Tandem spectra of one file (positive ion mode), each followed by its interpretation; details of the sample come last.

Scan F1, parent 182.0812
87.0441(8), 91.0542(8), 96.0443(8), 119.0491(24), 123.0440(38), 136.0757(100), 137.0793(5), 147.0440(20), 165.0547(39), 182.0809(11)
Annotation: Level 2: Tyrosine | C9H11NO3 | [M+H]+ | NC(Cc1ccc(O)cc1)C(=O)O. (Organic acids and derivatives > Carboxylic acids and derivatives). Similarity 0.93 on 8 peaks. Retention time: 0.4 min.
Fragment ions: 182.0809 C9H12NO3+ precursor; 165.0547 C9H9O3+ (NH3 lost); 147.0440 C9H7O2+ (H2O + NH3 lost); 136.0757 C8H10NO+ (CH2O2 lost); 123.0440 C7H7O2+ (C2H5NO lost); 119.0491 C8H7O+ (CH5NO2 lost); 91.0542 C7H7+ (C2H5NO3 lost)

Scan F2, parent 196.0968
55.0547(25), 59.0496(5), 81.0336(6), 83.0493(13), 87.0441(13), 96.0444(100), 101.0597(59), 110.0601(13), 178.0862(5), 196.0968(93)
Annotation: The ion is C10H14NO3+. Retention time: 0.4 min.
Candidates for C10H13NO3 [M+H]+, with the chance of each: 5-(4-oxo-1-pyridinyl)pentanoic acid, O=C(O)CCCCn1ccc(=O)cc1 (0.14); O=C([O-])CCCC[n+]1cccc(O)c1 (in silico) (0.03); other (0.83)
Fragment ions: 196.0968 C10H14NO3+ precursor; 178.0862 C10H12NO2+ (H2O lost); 110.0601 C6H8NO+ (C4H6O2 lost); 101.0597 C5H9O2+ (C5H5NO lost); 96.0444 C5H6NO+ (C5H8O2 lost); 87.0441 C4H7O2+ (C6H7NO lost); 83.0493 C5H7O+ (C5H7NO2 lost); 81.0336 C5H5O+ (C5H9NO2 lost); 59.0496 C3H7O+ (C7H7NO2 lost); 55.0547 C4H7+ (C6H7NO3 lost)

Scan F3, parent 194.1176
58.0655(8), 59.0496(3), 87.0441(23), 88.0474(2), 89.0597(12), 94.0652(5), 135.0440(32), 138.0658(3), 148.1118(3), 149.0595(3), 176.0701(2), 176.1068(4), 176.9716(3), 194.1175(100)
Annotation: The ion is C11H16NO2+. Retention time: 0.6 min.
Fragment ions: 194.1175 C11H16NO2+ precursor; 176.1068 C11H14NO+ (H2O lost); 149.0595 C9H9O2+ (C2H7N lost); 148.1118 C10H14N+ (CH2O2 lost); 135.0440 C8H7O2+ (C3H9N lost); 94.0652 C6H8N+ (C5H8O2 lost); 87.0441 C4H7O2+ (C7H9N lost); 59.0496 C3H7O+ (C8H9NO lost); 58.0655 C3H8N+ (C8H8O2 lost)

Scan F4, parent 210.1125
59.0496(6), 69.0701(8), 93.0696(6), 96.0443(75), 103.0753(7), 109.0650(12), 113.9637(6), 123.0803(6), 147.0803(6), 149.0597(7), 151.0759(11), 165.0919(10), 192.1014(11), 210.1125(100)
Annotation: Ion C11H16NO3+, likely [M+H]+ of C11H15NO3; structure open. Retention time: 1.1 min.
Candidates for C11H15NO3 [M+H]+, with the chance of each: 6-pyridin-3-yloxyhexanoic acid, O=C(O)CCCCCOc1cccnc1 (0.08); 6-(4-oxo-1-pyridinyl)hexanoic acid, O=C(O)CCCCCn1ccc(=O)cc1 (0.03); other (0.89)
Fragment ions: 210.1125 C11H16NO3+ precursor; 192.1014 C11H14NO2+ (H2O lost); 165.0919 C10H13O2+ (CH3NO lost); 151.0759 C9H11O2+ (C2H5NO lost); 149.0597 C9H9O2+ (C2H7NO lost); 147.0803 C10H11O+ (CH5NO2 lost); 123.0803 C8H11O+ (C3H5NO2 lost); 109.0650 C7H9O+ (C4H7NO2 lost); 103.0753 C5H11O2+ (C6H5NO lost); 96.0443 C5H6NO+ (C6H10O2 lost); 93.0696 C7H9+ (C4H7NO3 lost); 69.0701 C5H9+ (C6H7NO3 lost); 59.0496 C3H7O+ (C8H9NO2 lost)

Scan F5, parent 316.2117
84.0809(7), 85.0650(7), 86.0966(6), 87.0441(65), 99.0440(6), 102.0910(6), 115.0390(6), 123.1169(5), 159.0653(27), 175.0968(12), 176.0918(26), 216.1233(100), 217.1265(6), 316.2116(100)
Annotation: Ion C16H30NO5+, likely [M+H]+ of C16H29NO5; structure open. Retention time: 1.1 min.
Candidates for C16H29NO5 [M+H]+, with the chance of each: COC(=O)CCC(=O)OCCN1C(C)(C)CC(O)CC1(C)C (0.49); C=C(CC(=O)OC)OOCCN1C(C)(C)CC(O)CC1(C)C (0.06); COC(=O)CCC(=O)OCCN1C(C)(C)CCC(O)C1(C)C (0.03); other (0.42)
Fragment ions: 316.2116 C16H30NO5+ precursor; 216.1233 C10H18NO4+ (C6H12O lost); 176.0918 C7H14NO4+ (C9H16O lost); 175.0968 C8H15O4+ (C8H15NO lost); 159.0653 C7H11O4+ (C9H19NO lost); 123.1169 C9H15+ (C7H15NO5 lost); 115.0390 C5H7O3+; 102.0910 C5H12NO+; 99.0440 C5H7O2+; 87.0441 C4H7O2+; 86.0966 C5H12N+; 85.0650 C5H9O+; 84.0809 C5H10N+

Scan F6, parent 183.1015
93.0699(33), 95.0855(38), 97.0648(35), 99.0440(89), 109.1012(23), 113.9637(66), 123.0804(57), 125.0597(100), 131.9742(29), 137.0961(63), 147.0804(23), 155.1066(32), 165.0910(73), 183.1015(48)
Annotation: The ion is C10H15O3+. Retention time: 1.2 min.
Fragment ions: 183.1015 C10H15O3+ precursor; 165.0910 C10H13O2+ (H2O lost); 155.1066 C9H15O2+ (CO lost); 147.0804 C10H11O+ (2 H2O lost); 137.0961 C9H13O+ (CH2O2 lost); 125.0597 C7H9O2+ (C3H6O lost); 123.0804 C8H11O+ (C2H4O2 lost); 109.1012 C8H13+ (C2H2O3 lost); 99.0440 C5H7O2+ (C5H8O lost); 97.0648 C6H9O+ (C4H6O2 lost); 95.0855 C7H11+ (C3H4O3 lost); 93.0699 C7H9+ (C3H6O3 lost)

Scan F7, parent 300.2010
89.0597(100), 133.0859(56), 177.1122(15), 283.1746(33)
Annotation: [M+NH4]+ of C12H26O7: Hexaethylene glycol, OCCOCCOCCOCCOCCOCCO. Likely class: Organooxygen compounds. Retention time: 1.3 min.
Candidates for C12H26O7 [M+NH4]+, with the chance of each: Hexaethylene glycol, OCCOCCOCCOCCOCCOCCO (0.94); other (0.06)
Fragment ions: 283.1746 C12H27O7+ (NH3 lost); 133.0859 C6H13O3+ from *CCOCCOCCO; 89.0597 C4H9O2+ from *CCOCCO

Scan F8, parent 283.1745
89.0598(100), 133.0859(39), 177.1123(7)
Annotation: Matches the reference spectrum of Hexaethylene glycol. Formula C12H26O7, ion [M+H]+, structure OCCOCCOCCOCCOCCOCCO. Belongs to Organic oxygen compounds / Organooxygen compounds. Possibly an in-source product of F7. Retention time: 1.4 min.
Fragment ions: 177.1123 C8H17O4+ from *CCOCCOCCOCCO; 133.0859 C6H13O3+ from *CCOCCOCCO; 89.0598 C4H9O2+ from *CCOCCO

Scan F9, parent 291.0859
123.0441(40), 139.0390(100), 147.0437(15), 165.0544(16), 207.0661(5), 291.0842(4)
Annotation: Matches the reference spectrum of epicatechin. Formula C15H14O6, ion [M+H]+, structure Oc1cc(O)c2c(c1)OC(c1ccc(O)c(O)c1)C(O)C2. The spectrum does not separate it from 3`,4,4`,5,7-Pentahydroxyflavan (Oc1cc(O)c2c(c1)OC(c1ccc(O)c(O)c1)CC2O). Belongs to Phenylpropanoids and polyketides > Flavonoids. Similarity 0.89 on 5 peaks. Retention time: 1.5 min.
Fragment ions: 291.0842 C15H15O6+ precursor; 207.0661 C11H11O4+ (C4H4O2 lost); 165.0544 C9H9O3+ (C6H6O3 lost); 147.0437 C9H7O2+ (C6H8O4 lost); 139.0390 C7H7O3+ (C8H8O3 lost); 123.0441 C7H7O2+ (C8H8O4 lost)

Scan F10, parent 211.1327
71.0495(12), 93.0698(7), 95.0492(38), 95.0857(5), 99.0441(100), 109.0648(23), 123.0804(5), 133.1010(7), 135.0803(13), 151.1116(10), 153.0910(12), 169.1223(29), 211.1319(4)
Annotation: The ion is C12H19O3+. Retention time: 1.8 min.
Fragment ions: 211.1319 C12H19O3+ precursor; 169.1223 C10H17O2+ (C2H2O lost); 153.0910 C9H13O2+ (C3H6O lost); 151.1116 C10H15O+ (C2H4O2 lost); 135.0803 C9H11O+ (C3H8O2 lost); 133.1010 C10H13+ (C2H6O3 lost); 123.0804 C8H11O+ (C4H8O2 lost); 109.0648 C7H9O+ (C5H10O2 lost); 99.0441 C5H7O2+ (C7H12O lost); 95.0857 C7H11+ (C5H8O3 lost); 95.0492 C6H7O+ (C6H12O2 lost); 93.0698 C7H9+ (C5H10O3 lost); 71.0495 C4H7O+ (C8H12O2 lost)

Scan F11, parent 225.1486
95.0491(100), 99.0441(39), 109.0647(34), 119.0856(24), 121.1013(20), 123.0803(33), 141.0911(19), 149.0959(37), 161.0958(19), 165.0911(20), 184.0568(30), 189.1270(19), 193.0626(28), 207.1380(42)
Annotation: The ion is C13H21O3+. Retention time: 2.1 min.
Fragment ions: 207.1380 C13H19O2+ (H2O lost); 189.1270 C13H17O+ (2 H2O lost); 165.0911 C10H13O2+ (C3H8O lost); 161.0958 C11H13O+ (C2H8O2 lost); 149.0959 C10H13O+ (C3H8O2 lost); 141.0911 C8H13O2+ (C5H8O lost); 123.0803 C8H11O+ (C5H10O2 lost); 121.1013 C9H13+ (C4H8O3 lost); 119.0856 C9H11+ (C4H10O3 lost); 109.0647 C7H9O+ (C6H12O2 lost); 99.0441 C5H7O2+ (C8H14O lost); 95.0491 C6H7O+ (C7H14O2 lost)

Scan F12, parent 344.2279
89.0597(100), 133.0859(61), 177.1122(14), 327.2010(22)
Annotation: [M+NH4]+ of C14H30O8: heptaethylene glycol, OCCOCCOCCOCCOCCOCCOCCO. Likely class: Organooxygen compounds. Retention time: 2.2 min.
Candidates for C14H30O8 [M+NH4]+, with the chance of each: heptaethylene glycol, OCCOCCOCCOCCOCCOCCOCCO (0.96); other (0.04)
Fragment ions: 327.2010 C14H31O8+ (NH3 lost); 177.1122 C8H17O4+ from *CCOCCOCCOCCO; 133.0859 C6H13O3+ from *CCOCCOCCO; 89.0597 C4H9O2+ from *CCOCCO

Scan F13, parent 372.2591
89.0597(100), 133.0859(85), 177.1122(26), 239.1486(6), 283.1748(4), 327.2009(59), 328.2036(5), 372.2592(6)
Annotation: Ion C16H38NO8+, likely [M+NH4]+ of C16H34O8; structure open. Likely class: Organooxygen compounds. Retention time: 2.2 min.
Candidates for C16H34O8 [M+NH4]+, with the chance of each: CCOCCOCCOCCOCCOCCOCCOCCO (0.20); other (0.80)
Fragment ions: 372.2592 C16H38NO8+ precursor; 327.2009 C14H31O8+ (C2H7N lost); 283.1748 C12H27O7+ (C4H11NO lost); 239.1486 C10H23O6+ (C6H15NO2 lost); 177.1122 C8H17O4+ (C8H21NO4 lost); 133.0859 C6H13O3+; 89.0597 C4H9O2+

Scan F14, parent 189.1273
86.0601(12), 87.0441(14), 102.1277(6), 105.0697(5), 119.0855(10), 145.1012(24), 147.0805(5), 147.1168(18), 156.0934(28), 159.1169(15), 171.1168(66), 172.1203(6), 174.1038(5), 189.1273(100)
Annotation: The ion is C13H17O+. Retention time: 2.2 min.
Fragment ions: 189.1273 C13H17O+ precursor; 171.1168 C13H15+ (H2O lost); 159.1169 C12H15+ (CH2O lost); 156.0934 C12H12+•; 147.1168 C11H15+ (C2H2O lost); 147.0805 C10H11O+ (C3H6 lost); 145.1012 C11H13+ (C2H4O lost); 119.0855 C9H11+ (C4H6O lost); 105.0697 C8H9+ (C5H8O lost)

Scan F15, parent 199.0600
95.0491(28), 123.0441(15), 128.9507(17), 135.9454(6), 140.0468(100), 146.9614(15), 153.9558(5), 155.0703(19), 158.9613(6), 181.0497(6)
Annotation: Tentative: Syringic acid (C9H10O5, [M+H]+), COc1cc(C(=O)O)cc(OC)c1O, or a close isomer. Class: Benzene and substituted derivatives. Retention time: 2.2 min.
Fragment ions: 181.0497 C9H9O4+ (H2O lost); 155.0703 C8H11O3+ (CO2 lost); 140.0468 C7H8O3+•; 123.0441 C7H7O2+ (C2H4O3 lost); 95.0491 C6H7O+ (C3H4O4 lost)

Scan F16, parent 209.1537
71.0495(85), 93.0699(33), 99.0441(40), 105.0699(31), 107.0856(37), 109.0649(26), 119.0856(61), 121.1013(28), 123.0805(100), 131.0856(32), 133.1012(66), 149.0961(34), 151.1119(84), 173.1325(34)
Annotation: The ion is C13H21O2+. Retention time: 2.4 min.
Fragment ions: 173.1325 C13H17+ (2 H2O lost); 151.1119 C10H15O+ (C3H6O lost); 149.0961 C10H13O+ (C3H8O lost); 133.1012 C10H13+ (C3H8O2 lost); 131.0856 C10H11+ (C3H10O2 lost); 123.0805 C8H11O+ (C5H10O lost); 121.1013 C9H13+ (C4H8O2 lost); 119.0856 C9H11+ (C4H10O2 lost); 109.0649 C7H9O+ (C6H12O lost); 107.0856 C8H11+ (C5H10O2 lost); 105.0699 C8H9+ (C5H12O2 lost); 99.0441 C5H7O2+ (C8H14 lost); 93.0699 C7H9+ (C6H12O2 lost); 71.0495 C4H7O+ (C9H14O lost)

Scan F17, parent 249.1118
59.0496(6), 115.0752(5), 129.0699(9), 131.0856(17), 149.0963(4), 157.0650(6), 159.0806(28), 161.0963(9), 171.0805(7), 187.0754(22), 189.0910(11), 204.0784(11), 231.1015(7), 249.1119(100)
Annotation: The ion is C14H17O4+. Retention time: 2.8 min.
Fragment ions: 249.1119 C14H17O4+ precursor; 231.1015 C14H15O3+ (H2O lost); 204.0784 C12H12O3+•; 189.0910 C12H13O2+ (C2H4O2 lost); 187.0754 C12H11O2+ (C2H6O2 lost); 171.0805 C12H11O+ (C2H6O3 lost); 161.0963 C11H13O+ (C3H4O3 lost); 159.0806 C11H11O+ (C3H6O3 lost); 157.0650 C11H9O+ (C3H8O3 lost); 149.0963 C10H13O+ (C4H4O3 lost); 131.0856 C10H11+ (C4H6O4 lost); 129.0699 C10H9+ (C4H8O4 lost); 115.0752 C6H11O2+ (C8H6O2 lost); 59.0496 C3H7O+ (C11H10O3 lost)

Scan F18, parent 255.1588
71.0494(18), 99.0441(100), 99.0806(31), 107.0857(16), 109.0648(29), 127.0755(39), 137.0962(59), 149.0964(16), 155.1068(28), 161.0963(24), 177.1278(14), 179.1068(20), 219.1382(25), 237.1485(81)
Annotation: The ion is C14H23O4+. Retention time: 2.8 min.
Fragment ions: 237.1485 C14H21O3+ (H2O lost); 219.1382 C14H19O2+ (2 H2O lost); 179.1068 C11H15O2+ (C3H8O2 lost); 177.1278 C12H17O+ (C2H6O3 lost); 161.0963 C11H13O+ (C3H10O3 lost); 155.1068 C9H15O2+ (C5H8O2 lost); 149.0964 C10H13O+ (C4H10O3 lost); 137.0962 C9H13O+ (C5H10O3 lost); 127.0755 C7H11O2+ (C7H12O2 lost); 109.0648 C7H9O+ (C7H14O3 lost); 107.0857 C8H11+ (C6H12O4 lost); 99.0806 C6H11O+ (C8H12O3 lost); 99.0441 C5H7O2+ (C9H16O2 lost); 71.0494 C4H7O+ (C10H16O3 lost)

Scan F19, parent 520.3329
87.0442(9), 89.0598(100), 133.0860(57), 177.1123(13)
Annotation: Level 2: undecaethylene glycol | C22H46O12 | [M+NH4]+ | O(CCOCCO)CCOCCOCCOCCOCCOCCOCCOCCOCCO. Compound class: Organooxygen compounds. Retention time: 2.8 min.
Fragment ions: 177.1123 C8H17O4+ from *CCOCCOCCOCCO; 133.0860 C6H13O3+ from *CCOCCOCCO; 89.0598 C4H9O2+ from *CCOCCO; 87.0442 C4H7O2+

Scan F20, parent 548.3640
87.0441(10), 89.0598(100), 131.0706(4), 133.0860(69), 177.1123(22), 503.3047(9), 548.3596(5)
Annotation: Ion C24H54NO12+, likely [M+NH4]+ of C24H50O12; structure open. Likely class: Organooxygen compounds. Retention time: 2.9 min.
Candidates for C24H50O12 [M+NH4]+, with the chance of each: CCOCCOCCOCCOCCOCCOCCOCCOCCOCCOCCOCCO (in silico) (0.13); other (0.87)
Fragment ions: 548.3596 C24H54NO12+ precursor; 503.3047 C22H47O12+ (C2H7N lost); 177.1123 C8H17O4+; 133.0860 C6H13O3+; 131.0706 C6H11O3+; 89.0598 C4H9O2+; 87.0441 C4H7O2+

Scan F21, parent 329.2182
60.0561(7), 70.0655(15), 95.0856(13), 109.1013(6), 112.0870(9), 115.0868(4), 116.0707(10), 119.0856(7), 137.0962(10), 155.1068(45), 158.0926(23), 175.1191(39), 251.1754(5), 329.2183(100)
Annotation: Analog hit: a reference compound | CCCC=CC(=O)NC(CCCNC(=N)N)C(=O)O | [M+H]+ | delta +58.0419 | +C3H6O. 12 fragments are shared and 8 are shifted. Formula C15H28N4O4, [M+H]+. The scaffold is a hypothesis. Retention time: 2.9 min.
Fragment ions: 329.2183 C15H29N4O4+ precursor; 251.1754 C14H23N2O2+ (CH6N2O2 lost); 175.1191 C6H15N4O2+ (C9H14O2 lost); 158.0926 C6H12N3O2+ (C9H17NO2 lost); 155.1068 C9H15O2+ (C6H14N4O2 lost); 137.0962 C9H13O+ (C6H16N4O3 lost); 116.0707 C5H10NO2+; 115.0868 C5H11N2O+; 112.0870 C5H10N3+; 70.0655 C4H8N+

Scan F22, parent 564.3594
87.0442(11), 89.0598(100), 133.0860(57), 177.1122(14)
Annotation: Level 2: dodecaethylene glycol | C24H50O13 | [M+NH4]+ | OCCOCCOCCOCCOCCOCCOCCOCCOCCOCCOCCOCCO. Compound class: Organic oxygen compounds > Organooxygen compounds. Retention time: 2.9 min.
Fragment ions: 177.1122 C8H17O4+ from *CCOCCOCCOCCO; 133.0860 C6H13O3+ from *CCOCCOCCO; 89.0598 C4H9O2+ from *CCOCCO; 87.0442 C4H7O2+

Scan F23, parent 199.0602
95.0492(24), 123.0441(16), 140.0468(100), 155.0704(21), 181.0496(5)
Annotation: Syringic acid, C9H10O5, [M+H]+, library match (level 2). SMILES COc1cc(C(=O)O)cc(OC)c1O. Belongs to Benzenoids > Benzene and substituted derivatives. Retention time: 3.0 min.
Fragment ions: 181.0496 C9H9O4+ (H2O lost); 155.0704 C8H11O3+ (CO2 lost); 140.0468 C7H8O3+•; 123.0441 C7H7O2+ (C2H4O3 lost); 95.0492 C6H7O+ (C3H4O4 lost)

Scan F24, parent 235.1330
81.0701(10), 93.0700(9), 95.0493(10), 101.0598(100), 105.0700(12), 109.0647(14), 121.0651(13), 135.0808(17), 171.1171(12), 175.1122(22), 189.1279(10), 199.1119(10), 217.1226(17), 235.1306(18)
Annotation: The ion is C14H19O3+. Retention time: 3.0 min.
Fragment ions: 235.1306 C14H19O3+ precursor; 217.1226 C14H17O2+ (H2O lost); 199.1119 C14H15O+ (2 H2O lost); 189.1279 C13H17O+ (CH2O2 lost); 175.1122 C12H15O+ (C2H4O2 lost); 171.1171 C13H15+ (CH2O2 + H2O lost); 135.0808 C9H11O+ (C5H8O2 lost); 121.0651 C8H9O+ (C6H10O2 lost); 109.0647 C7H9O+ (C7H10O2 lost); 105.0700 C8H9+ (C6H10O3 lost); 101.0598 C5H9O2+ (C9H10O lost); 95.0493 C6H7O+ (C8H12O2 lost); 93.0700 C7H9+ (C7H10O3 lost); 81.0701 C6H9+ (C8H10O3 lost)

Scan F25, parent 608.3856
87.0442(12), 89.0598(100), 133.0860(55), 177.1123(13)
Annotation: C26H54O14, [M+NH4]+: HO-PEG13-OH or an isomer (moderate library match). O(CCOCCOCCO)CCOCCOCCOCCOCCOCCOCCOCCOCCOCCO. Retention time: 3.0 min.
Fragment ions: 177.1123 C8H17O4+; 133.0860 C6H13O3+; 89.0598 C4H9O2+; 87.0442 C4H7O2+

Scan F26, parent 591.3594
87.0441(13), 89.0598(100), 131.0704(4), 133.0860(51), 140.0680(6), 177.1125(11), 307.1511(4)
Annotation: C26H54O14, [M+H]+: HO-PEG13-OH or an isomer (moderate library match). O(CCOCCOCCO)CCOCCOCCOCCOCCOCCOCCOCCOCCOCCO. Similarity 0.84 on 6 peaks. Retention time: 3.1 min.
Fragment ions: 177.1125 C8H17O4+; 133.0860 C6H13O3+; 131.0704 C6H11O3+; 89.0598 C4H9O2+; 87.0441 C4H7O2+

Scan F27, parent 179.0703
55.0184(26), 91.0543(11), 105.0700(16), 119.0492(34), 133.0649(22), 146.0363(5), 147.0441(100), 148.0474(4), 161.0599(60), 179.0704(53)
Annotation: Level 2: Coniferyl aldehyde | C10H10O3 | [M+H]+ | COc1cc(C=CC=O)ccc1O. (Phenols). Retention time: 3.1 min.
Fragment ions: 179.0704 C10H11O3+ precursor; 161.0599 C10H9O2+ (H2O lost); 147.0441 C9H7O2+ coumaroyl acylium; 133.0649 C9H9O+ (CH2O2 lost); 119.0492 C8H7O+ (C2H4O2 lost); 105.0700 C8H9+ (C2H2O3 lost); 91.0543 C7H7+ benzyl/tropylium; 55.0184 C3H3O+ (C7H8O2 lost)

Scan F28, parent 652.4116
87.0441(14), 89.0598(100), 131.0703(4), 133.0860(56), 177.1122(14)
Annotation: Tentative: HO-PEG14-OH (C28H58O15, [M+NH4]+), O(CCOCCOCCOCCOCCO)CCOCCOCCOCCOCCOCCOCCOCCOCCO, or a close isomer. Retention time: 3.1 min.
Fragment ions: 177.1122 C8H17O4+; 133.0860 C6H13O3+; 131.0703 C6H11O3+; 89.0598 C4H9O2+; 87.0441 C4H7O2+

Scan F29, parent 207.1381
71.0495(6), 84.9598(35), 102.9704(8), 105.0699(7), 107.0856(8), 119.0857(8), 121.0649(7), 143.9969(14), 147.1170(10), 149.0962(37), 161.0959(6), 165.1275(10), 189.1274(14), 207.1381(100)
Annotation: The ion is C13H19O2+. Retention time: 3.1 min.
Fragment ions: 207.1381 C13H19O2+ precursor; 189.1274 C13H17O+ (H2O lost); 165.1275 C11H17O+ (C2H2O lost); 161.0959 C11H13O+ (C2H6O lost); 149.0962 C10H13O+ (C3H6O lost); 147.1170 C11H15+ (C2H4O2 lost); 121.0649 C8H9O+ (C5H10O lost); 119.0857 C9H11+ (C4H8O2 lost); 107.0856 C8H11+ (C5H8O2 lost); 105.0699 C8H9+ (C5H10O2 lost); 71.0495 C4H7O+ (C9H12O lost)

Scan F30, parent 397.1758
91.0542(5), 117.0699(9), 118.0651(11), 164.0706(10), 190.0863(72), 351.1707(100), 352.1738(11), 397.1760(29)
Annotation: C22H24N2O5, seen as [M+H]+. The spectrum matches Benazeprilat, O=C(O)CN1C(=O)C(NC(CCc2ccccc2)C(=O)O)CCc2ccccc21 (MSI level 2). (Organic acids and derivatives > Carboxylic acids and derivatives). Retention time: 3.2 min.
Fragment ions: 397.1760 C22H25N2O5+ precursor; 351.1707 C21H23N2O3+ (CH2O2 lost); 190.0863 C11H12NO2+; 164.0706 C9H10NO2+; 118.0651 C8H8N+; 117.0699 C9H9+; 91.0542 C7H7+ benzyl/tropylium

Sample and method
Species: Homo sapiens
Instrument: Q Exactive
Study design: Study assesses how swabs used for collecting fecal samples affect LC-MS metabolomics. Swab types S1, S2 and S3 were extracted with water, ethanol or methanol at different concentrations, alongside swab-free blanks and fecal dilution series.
This injection: method: C18 RP-UHPLC Q Exactive positive; material: feces; dose: 1 mg feces
Data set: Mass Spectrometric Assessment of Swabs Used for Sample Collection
Keywords: Swab, metabolomics, GNPS, feces
Accession: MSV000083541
